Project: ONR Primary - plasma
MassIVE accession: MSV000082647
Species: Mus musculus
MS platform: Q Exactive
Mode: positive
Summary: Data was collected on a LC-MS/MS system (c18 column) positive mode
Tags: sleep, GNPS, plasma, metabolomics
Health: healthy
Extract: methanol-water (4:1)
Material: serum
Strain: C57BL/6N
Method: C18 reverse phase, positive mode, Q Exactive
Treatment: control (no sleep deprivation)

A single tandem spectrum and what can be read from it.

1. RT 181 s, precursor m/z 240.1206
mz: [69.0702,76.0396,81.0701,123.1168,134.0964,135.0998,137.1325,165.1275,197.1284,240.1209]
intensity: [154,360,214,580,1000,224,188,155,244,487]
ann: ["C5H9+","C2H6NO2+","C6H9+","C9H15+","C9H12N+",null,null,null,null,"precursor"]
-> C10H19NNaO4+; most likely C10H19NO4 as [M+Na]+. No structure assigned. Likely class: Carboxylic acids and derivatives. Another ion of the same compound would help confirm this. Estimated probability 0.92.
